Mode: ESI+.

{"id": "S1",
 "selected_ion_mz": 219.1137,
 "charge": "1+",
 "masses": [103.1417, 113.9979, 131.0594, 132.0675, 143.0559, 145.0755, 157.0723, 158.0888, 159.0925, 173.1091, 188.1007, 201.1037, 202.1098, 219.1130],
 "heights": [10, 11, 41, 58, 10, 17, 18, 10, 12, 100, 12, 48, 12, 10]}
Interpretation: C12H15N2O2+; most likely C12H14N2O2 as [M+H]+. No structure assigned. Likely class: Benzimidazoles. It comes off at 2.0 min.
Fragment ions: 131.0594 = C8H7N2+ | 145.0755 = C9H9N2+ | 159.0925 = C10H11N2+ | 173.1091 = C11H13N2+ | 201.1037 = C12H13N2O+ | 219.1130 = C12H15N2O2+ (precursor)
Chance of each structure for C12H14N2O2 [M+H]+: 5-(1H-benzimidazol-2-yl)pentanoic acid, O=C(O)CCCCc1nc2ccccc2[nH]1 (0.53) | 5-pyrazolo[1,5-a]pyridin-2-ylpentanoic acid, O=C(O)CCCCc1cc2ccccn2n1 (0.03) | other (0.44)

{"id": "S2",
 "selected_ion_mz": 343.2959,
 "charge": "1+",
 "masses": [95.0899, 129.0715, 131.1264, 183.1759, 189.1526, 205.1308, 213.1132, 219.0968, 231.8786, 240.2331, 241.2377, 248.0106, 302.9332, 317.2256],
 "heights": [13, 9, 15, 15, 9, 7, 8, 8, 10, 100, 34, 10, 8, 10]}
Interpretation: The ion is C19H39N2O3+. Likely class: Carboxylic acids and derivatives. It comes off at 5.7 min.
Fragment ions: 129.0715 = C10H9+ | 183.1759 = C12H23O+ | 240.2331 = C15H30NO+

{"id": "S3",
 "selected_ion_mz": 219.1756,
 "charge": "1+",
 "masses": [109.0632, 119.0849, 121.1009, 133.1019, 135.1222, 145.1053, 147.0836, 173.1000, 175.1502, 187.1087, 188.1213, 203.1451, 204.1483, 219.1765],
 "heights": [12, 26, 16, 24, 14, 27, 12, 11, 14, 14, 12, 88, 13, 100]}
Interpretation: The ion is C15H23O+. It comes off at 4.4 min.
Fragment ions: 109.0632 = C7H9O+ | 119.0849 = C9H11+ | 121.1009 = C9H13+ | 133.1019 = C10H13+ | 175.1502 = C13H19+ | 203.1451 = C14H19O+ | 219.1765 = C15H23O+ (precursor)
Chance of each structure for C15H24O2 [M+H-H2O]+: 3,5-Di-tert-butyl-4-hydroxybenzyl alcohol, CC(C)(C)c1cc(CO)cc(C(C)(C)C)c1O (0.16) | other (0.84)

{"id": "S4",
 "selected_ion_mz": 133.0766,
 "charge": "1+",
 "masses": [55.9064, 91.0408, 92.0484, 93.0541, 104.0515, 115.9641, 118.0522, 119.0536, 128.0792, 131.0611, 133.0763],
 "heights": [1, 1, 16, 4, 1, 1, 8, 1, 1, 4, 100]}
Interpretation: The ion is C8H9N2+. It comes off at 0.7 min.
Fragment ions: 92.0484 = C6H6N+ | 133.0763 = C8H9N2+ (precursor)

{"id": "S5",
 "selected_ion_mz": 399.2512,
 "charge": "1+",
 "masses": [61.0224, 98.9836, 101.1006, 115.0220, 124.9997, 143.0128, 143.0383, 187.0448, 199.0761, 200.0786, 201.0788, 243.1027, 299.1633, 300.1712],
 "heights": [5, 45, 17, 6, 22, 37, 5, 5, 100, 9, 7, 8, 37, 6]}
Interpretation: [M+H]+ of C18H39O7P. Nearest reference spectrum Tri(butoxyethyl)phosphate, CCCCOCCOP(=O)(OCCOCCCC)OCCOCCCC; the fit is partial, so an isomer is as likely. Belongs to Organic acids and derivatives / Organic phosphoric acids and derivatives. It comes off at 7.4 min.
Fragment ions: 124.9997 = C2H6O4P+ | 299.1633 = C12H28O6P+

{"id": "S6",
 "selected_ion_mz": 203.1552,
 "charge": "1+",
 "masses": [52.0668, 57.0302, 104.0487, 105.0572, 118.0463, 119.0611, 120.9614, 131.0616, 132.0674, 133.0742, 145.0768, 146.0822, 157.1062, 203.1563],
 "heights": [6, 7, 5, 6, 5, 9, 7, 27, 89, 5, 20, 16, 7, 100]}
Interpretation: C13H19N2+; most likely C13H18N2 as [M+H]+. No structure assigned. It comes off at 3.8 min.
Fragment ions: 104.0487 = C7H6N+ | 119.0611 = C7H7N2+ | 131.0616 = C8H7N2+ | 133.0742 = C8H9N2+ | 145.0768 = C9H9N2+ | 203.1563 = C13H19N2+ (precursor)
Chance of each structure for C13H18N2 [M+H]+: 2-hexyl-1H-benzimidazole, CCCCCCc1nc2ccccc2[nH]1 (0.46) | other (0.54)

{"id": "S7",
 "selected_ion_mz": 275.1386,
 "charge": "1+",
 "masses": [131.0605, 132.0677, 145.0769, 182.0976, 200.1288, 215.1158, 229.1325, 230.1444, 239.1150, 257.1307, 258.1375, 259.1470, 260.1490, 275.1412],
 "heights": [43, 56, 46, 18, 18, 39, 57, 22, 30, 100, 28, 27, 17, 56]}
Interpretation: Ion formula probably C15H19N2O3+. It comes off at 2.2 min.
Fragment ions: 131.0605 = C8H7N2+ | 145.0769 = C9H9N2+ | 182.0976 = C13H12N+ | 215.1158 = C13H15N2O+ | 229.1325 = C14H17N2O+ | 257.1307 = C15H17N2O2+ | 275.1412 = C15H19N2O3+ (precursor)

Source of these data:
Mass spectrometer: impact
Run details: extract: carbon solid-phase filter; method: injection 20 uL; material: sea surface water
Data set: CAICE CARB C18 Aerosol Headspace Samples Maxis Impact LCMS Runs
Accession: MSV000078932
